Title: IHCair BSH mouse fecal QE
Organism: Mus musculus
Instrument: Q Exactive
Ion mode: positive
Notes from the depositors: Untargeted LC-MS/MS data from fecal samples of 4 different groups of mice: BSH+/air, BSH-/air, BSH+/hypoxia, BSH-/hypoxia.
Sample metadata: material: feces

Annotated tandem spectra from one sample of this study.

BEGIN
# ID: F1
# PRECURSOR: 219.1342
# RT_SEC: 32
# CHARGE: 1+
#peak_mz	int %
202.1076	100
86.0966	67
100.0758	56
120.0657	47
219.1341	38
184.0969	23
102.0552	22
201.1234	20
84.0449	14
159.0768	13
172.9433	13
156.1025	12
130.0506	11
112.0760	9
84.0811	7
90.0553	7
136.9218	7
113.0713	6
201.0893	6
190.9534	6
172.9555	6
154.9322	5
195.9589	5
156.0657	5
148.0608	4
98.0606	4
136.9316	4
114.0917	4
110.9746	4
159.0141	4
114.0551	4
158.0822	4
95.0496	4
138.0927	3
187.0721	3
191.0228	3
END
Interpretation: Ion C9H19N2O4+, likely [M+H]+ of C9H18N2O4; structure open. (p = 0.99).
Candidates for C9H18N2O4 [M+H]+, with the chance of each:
- 2-(5-aminopentanoylamino)-3-hydroxybutanoic acid, CC(O)C(NC(=O)CCCCN)C(=O)O (0.40)
- 2-(4-aminopentanoylamino)-3-hydroxybutanoic acid, CC(N)CCC(=O)NC(C(=O)O)C(C)O (0.06)
- not listed (0.54)
Peaks:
- 219.1341: C9H19N2O4+ (precursor)
- 202.1076: C9H16NO4+ (NH3 lost)
- 201.1234: C9H17N2O3+ (H2O lost)
- 184.0969: C9H14NO3+ (H2O + NH3 lost)
- 159.0768: C6H11N2O3+ (C3H8O lost)
- 156.1025: C8H14NO2+ (CH5NO2 lost)
- 156.0657: C7H10NO3+ (C2H9NO lost)
- 148.0608: C5H10NO4+ (C4H9N lost)
- 130.0506: C5H8NO3+ (C4H11NO lost)
- 120.0657: C4H10NO3+ (C5H9NO lost)
- 113.0713: C5H9N2O+
- 112.0760: C6H10NO+
- 102.0552: C4H8NO2+
- 100.0758: C5H10NO+
- 98.0606: C5H8NO+
- 90.0553: C3H8NO2+
- 86.0966: C5H12N+
- 84.0811: C5H10N+
- 84.0449: C4H6NO+

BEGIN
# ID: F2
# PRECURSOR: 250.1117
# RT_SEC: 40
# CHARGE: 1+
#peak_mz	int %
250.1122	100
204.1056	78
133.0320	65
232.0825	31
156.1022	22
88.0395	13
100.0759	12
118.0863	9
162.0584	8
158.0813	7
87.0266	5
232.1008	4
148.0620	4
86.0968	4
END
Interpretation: Ion C10H20NO4S+, likely [M+H]+ of C10H19NO4S; structure open. (p = 0.99).
Peaks:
- 250.1122: C10H20NO4S+ (precursor)
- 232.1008: C10H18NO3S+ (H2O lost)
- 204.1056: C9H18NO2S+ (CH2O2 lost)
- 162.0584: C6H12NO2S+ (C4H8O2 lost)
- 158.0813: C7H12NO3+ (C3H8OS lost)
- 156.1022: C8H14NO2+ (C2H6O2S lost)
- 133.0320: C5H9O2S+
- 118.0863: C5H12NO2+
- 100.0759: C5H10NO+
- 88.0395: C3H6NO2+
- 87.0266: C4H7S+
- 86.0968: C5H12N+

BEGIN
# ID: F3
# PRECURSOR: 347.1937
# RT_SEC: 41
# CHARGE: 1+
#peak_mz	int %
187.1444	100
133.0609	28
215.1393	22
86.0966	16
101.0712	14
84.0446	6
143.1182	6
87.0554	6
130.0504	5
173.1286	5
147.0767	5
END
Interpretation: Ion C14H27N4O6+, likely [M+H]+ of C14H26N4O6; structure open. (p = 0.99).
Candidates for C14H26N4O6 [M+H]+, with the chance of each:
- Thr-Leu-Asn, CC(C)CC(NC(=O)C(N)C(C)O)C(=O)NC(CC(N)=O)C(=O)O (0.12)
- Thr-Ile-Asn, CCC(C)C(NC(=O)C(N)C(C)O)C(=O)NC(CC(N)=O)C(=O)O (0.03)
- not listed (0.85)
Peaks:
- 215.1393: C10H19N2O3+
- 187.1444: C9H19N2O2+
- 173.1286: C8H17N2O2+
- 147.0767: C5H11N2O3+
- 143.1182: C7H15N2O+
- 133.0609: C4H9N2O3+
- 130.0504: C5H8NO3+
- 101.0712: C4H9N2O+
- 87.0554: C3H7N2O+
- 86.0966: C5H12N+
- 84.0446: C4H6NO+

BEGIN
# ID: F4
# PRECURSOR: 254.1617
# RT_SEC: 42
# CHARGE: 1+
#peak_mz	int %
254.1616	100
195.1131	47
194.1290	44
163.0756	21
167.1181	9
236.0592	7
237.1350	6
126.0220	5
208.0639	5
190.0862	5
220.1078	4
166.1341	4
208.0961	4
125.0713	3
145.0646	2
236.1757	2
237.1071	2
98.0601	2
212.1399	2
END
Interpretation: Ion formula C11H20N5O2+; adduct and structure open. (p = 0.98).
Peaks:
- 254.1616: C11H20N5O2+ (precursor)
- 237.1350: C11H17N4O2+ (NH3 lost)
- 195.1131: C10H15N2O2+ (CH5N3 lost)
- 194.1290: C10H16N3O+ (CH4N2O lost)
- 167.1181: C9H15N2O+ (C2H5N3O lost)
- 166.1341: C9H16N3+ (C2H4N2O2 lost)
- 125.0713: C6H9N2O+

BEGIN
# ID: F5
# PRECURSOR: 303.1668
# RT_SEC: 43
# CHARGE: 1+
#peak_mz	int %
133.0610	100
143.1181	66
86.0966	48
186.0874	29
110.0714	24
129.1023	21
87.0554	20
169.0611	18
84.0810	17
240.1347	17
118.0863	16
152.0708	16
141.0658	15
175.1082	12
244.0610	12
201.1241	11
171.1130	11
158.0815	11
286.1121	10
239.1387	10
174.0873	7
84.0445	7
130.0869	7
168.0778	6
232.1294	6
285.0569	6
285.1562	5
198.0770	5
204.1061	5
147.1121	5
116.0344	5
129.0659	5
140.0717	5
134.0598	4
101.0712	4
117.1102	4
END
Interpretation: Ion C12H23N4O5+, likely [M+H]+ of C12H22N4O5; structure open. (p = 0.93).
Peaks:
- 285.1562: C12H21N4O4+ (H2O lost)
- 240.1347: C11H18N3O3+ (CH5NO2 lost)
- 232.1294: C9H18N3O4+ (C3H5NO lost)
- 201.1241: C9H17N2O3+
- 198.0770: C9H12NO4+
- 186.0874: C7H12N3O3+
- 175.1082: C7H15N2O3+
- 174.0873: C6H12N3O3+
- 171.1130: C8H15N2O2+
- 169.0611: C7H9N2O3+
- 168.0778: C7H10N3O2+
- 158.0815: C7H12NO3+
- 152.0708: C8H10NO2+
- 147.1121: C6H15N2O2+
- 143.1181: C7H15N2O+
- 141.0658: C6H9N2O2+
- 140.0717: C7H10NO2+
- 134.0598: C8H8NO+
- 133.0610: C4H9N2O3+
- 130.0869: C6H12NO2+
- 129.1023: C6H13N2O+
- 129.0659: C5H9N2O2+
- 118.0863: C5H12NO2+
- 116.0344: C4H6NO3+
- 110.0714: C5H8N3+
- 101.0712: C4H9N2O+
- 87.0554: C3H7N2O+
- 86.0966: C5H12N+
- 84.0810: C5H10N+
- 84.0445: C4H6NO+

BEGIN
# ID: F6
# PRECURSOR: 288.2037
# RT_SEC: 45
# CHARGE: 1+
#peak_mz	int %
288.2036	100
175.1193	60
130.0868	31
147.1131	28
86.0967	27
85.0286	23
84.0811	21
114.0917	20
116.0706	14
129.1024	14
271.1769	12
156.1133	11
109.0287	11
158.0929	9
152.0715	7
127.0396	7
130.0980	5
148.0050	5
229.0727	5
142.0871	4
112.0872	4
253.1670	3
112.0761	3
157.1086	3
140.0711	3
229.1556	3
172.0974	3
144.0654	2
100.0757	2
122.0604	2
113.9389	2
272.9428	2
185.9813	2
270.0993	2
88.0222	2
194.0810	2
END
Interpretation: Ion C12H26N5O3+, likely [M+H]+ of C12H25N5O3; structure open. (p = 0.72).
Peaks:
- 288.2036: C12H26N5O3+ (precursor)
- 271.1769: C12H23N4O3+ (NH3 lost)
- 253.1670: C12H21N4O2+ (H2O + NH3 lost)
- 229.1556: C11H21N2O3+ (CH5N3 lost)
- 175.1193: C6H15N4O2+
- 172.0974: C8H14NO3+
- 158.0929: C6H12N3O2+
- 157.1086: C6H13N4O+
- 156.1133: C7H14N3O+
- 152.0715: C8H10NO2+
- 147.1131: C6H15N2O2+
- 142.0871: C7H12NO2+
- 140.0711: C7H10NO2+
- 130.0980: C5H12N3O+
- 130.0868: C6H12NO2+
- 129.1024: C6H13N2O+
- 127.0396: C6H7O3+
- 116.0706: C5H10NO2+
- 114.0917: C6H12NO+
- 112.0872: C5H10N3+
- 112.0761: C6H10NO+
- 109.0287: C6H5O2+
- 86.0967: C5H12N+
- 85.0286: C4H5O2+
- 84.0811: C5H10N+

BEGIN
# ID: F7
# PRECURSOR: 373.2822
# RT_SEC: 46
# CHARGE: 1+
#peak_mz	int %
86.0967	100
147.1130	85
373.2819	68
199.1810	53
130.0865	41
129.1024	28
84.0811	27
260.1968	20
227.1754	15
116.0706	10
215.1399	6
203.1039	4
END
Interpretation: Neutral formula C18H36N4O4 ([M+H]+); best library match isoleucylisoleucyllysine, SMILES CCC(C)C(N)C(=O)NC(C(=O)NC(CCCCN)C(=O)O)C(C)CC. Isomers are not excluded.
Peaks:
- 373.2819: C18H37N4O4+ (precursor)
- 260.1968: C12H26N3O3+
- 227.1754: C12H23N2O2+
- 199.1810: C11H23N2O+
- 147.1130: C6H15N2O2+
- 130.0865: C6H12NO2+
- 129.1024: C6H13N2O+
- 116.0706: C5H10NO2+
- 86.0967: C5H12N+
- 84.0811: C5H10N+

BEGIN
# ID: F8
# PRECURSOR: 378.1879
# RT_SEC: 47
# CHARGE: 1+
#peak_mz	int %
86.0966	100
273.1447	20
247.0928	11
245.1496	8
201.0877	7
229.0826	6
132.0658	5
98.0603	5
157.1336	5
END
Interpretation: Ion C15H28N3O8+, likely [M+H]+ of C15H27N3O8; structure open. (p = 0.87).
Peaks:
- 273.1447: C12H21N2O5+
- 247.0928: C9H15N2O6+
- 245.1496: C11H21N2O4+
- 229.0826: C9H13N2O5+
- 201.0877: C8H13N2O4+
- 157.1336: C8H17N2O+
- 132.0658: C5H10NO3+
- 98.0603: C5H8NO+
- 86.0966: C5H12N+

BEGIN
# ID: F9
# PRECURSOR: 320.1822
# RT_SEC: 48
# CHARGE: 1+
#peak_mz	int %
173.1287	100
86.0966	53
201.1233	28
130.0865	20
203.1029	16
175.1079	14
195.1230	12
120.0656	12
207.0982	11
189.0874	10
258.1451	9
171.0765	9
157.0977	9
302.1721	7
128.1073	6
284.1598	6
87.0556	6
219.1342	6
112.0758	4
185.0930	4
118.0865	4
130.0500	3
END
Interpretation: Ion C13H26N3O6+, likely [M+H]+ of C13H25N3O6; structure open. (p = 0.96).
Peaks:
- 302.1721: C13H24N3O5+ (H2O lost)
- 284.1598: C13H22N3O4+ (2 H2O lost)
- 258.1451: C11H20N3O4+ (C2H6O2 lost)
- 219.1342: C9H19N2O4+
- 207.0982: C7H15N2O5+
- 203.1029: C8H15N2O4+
- 201.1233: C9H17N2O3+
- 195.1230: C8H19O5+
- 189.0874: C7H13N2O4+
- 175.1079: C7H15N2O3+
- 173.1287: C8H17N2O2+
- 171.0765: C7H11N2O3+
- 157.0977: C7H13N2O2+
- 130.0865: C6H12NO2+
- 128.1073: C7H14NO+
- 120.0656: C4H10NO3+
- 112.0758: C6H10NO+
- 87.0556: C3H7N2O+
- 86.0966: C5H12N+

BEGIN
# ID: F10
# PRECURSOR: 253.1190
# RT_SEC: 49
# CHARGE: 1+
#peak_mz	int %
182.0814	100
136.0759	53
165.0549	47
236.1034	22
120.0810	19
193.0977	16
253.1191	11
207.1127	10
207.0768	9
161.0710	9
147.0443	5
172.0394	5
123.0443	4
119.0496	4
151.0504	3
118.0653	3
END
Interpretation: Ion C12H17N2O4+, likely [M+H]+ of C12H16N2O4; structure open. (p = 0.96).
Candidates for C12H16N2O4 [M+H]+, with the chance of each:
- CC(N)C(=O)NC(Cc1ccc(O)cc1)C(=O)O (0.50)
- CNCC(=O)NC(Cc1ccc(O)cc1)C(=O)O (0.03)
- not listed (0.47)
Peaks:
- 253.1191: C12H17N2O4+ (precursor)
- 207.1127: C11H15N2O2+ (CH2O2 lost)
- 207.0768: C10H11N2O3+ (C2H6O lost)
- 193.0977: C10H13N2O2+ (C2H4O2 lost)
- 182.0814: C9H12NO3+ (C3H5NO lost)
- 172.0394: C10H6NO2+ (C2H11NO2 lost)
- 165.0549: C9H9O3+ (C3H8N2O lost)
- 161.0710: C9H9N2O+ (C3H8O3 lost)
- 147.0443: C9H7O2+
- 136.0759: C8H10NO+
- 120.0810: C8H10N+

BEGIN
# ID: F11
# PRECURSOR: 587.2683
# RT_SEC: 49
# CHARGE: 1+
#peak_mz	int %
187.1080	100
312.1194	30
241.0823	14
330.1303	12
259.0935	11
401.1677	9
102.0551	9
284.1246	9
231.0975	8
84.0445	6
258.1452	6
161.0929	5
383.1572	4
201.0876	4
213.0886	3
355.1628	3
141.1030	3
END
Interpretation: Ion C24H39N6O11+, likely [M+H]+ of C24H38N6O11; structure open. Likely class: Polypeptides. (p = 0.93).
Candidates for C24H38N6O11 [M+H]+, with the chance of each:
- CC(NC(=O)C1CCCN1C(=O)C(C)NC(=O)C(C)NC(=O)C(CCC(=O)O)NC(=O)C(N)CCC(=O)O)C(=O)O (in silico) (0.20)
- not listed (0.80)
Peaks:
- 401.1677: C16H25N4O8+
- 330.1303: C13H20N3O7+
- 312.1194: C13H18N3O6+
- 284.1246: C12H18N3O5+
- 258.1452: C11H20N3O4+
- 241.0823: C10H13N2O5+
- 231.0975: C9H15N2O5+
- 187.1080: C8H15N2O3+
- 161.0929: C6H13N2O3+
- 102.0551: C4H8NO2+
- 84.0445: C4H6NO+

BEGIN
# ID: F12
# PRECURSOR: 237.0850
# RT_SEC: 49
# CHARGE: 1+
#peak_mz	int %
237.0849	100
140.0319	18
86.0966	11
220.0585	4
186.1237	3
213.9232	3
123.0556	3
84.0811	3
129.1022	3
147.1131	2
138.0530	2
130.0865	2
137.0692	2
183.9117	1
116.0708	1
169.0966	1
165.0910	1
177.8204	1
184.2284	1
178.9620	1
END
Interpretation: Ion C9H14N2NaO4+, likely [M+Na]+ of C9H14N2O4; structure open. Likely class: Carboxylic acids and derivatives. (p = 0.99).
Peaks:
- 237.0849: C9H14N2NaO4+ (precursor)
- 220.0585: C9H11NNaO4+ (NH3 lost)
- 169.0966: C8H13N2O2+ (CHNaO2 lost)
- 140.0319: C4H7NNaO3+ (C5H7NO lost)
- 138.0530: C5H9NNaO2+ (C4H5NO2 lost)
- 137.0692: C5H10N2NaO+
- 130.0865: C6H12NO2+
- 129.1022: C6H13N2O+
- 123.0556: C6H7N2O+
- 116.0708: C5H10NO2+
- 86.0966: C5H12N+
- 84.0811: C5H10N+
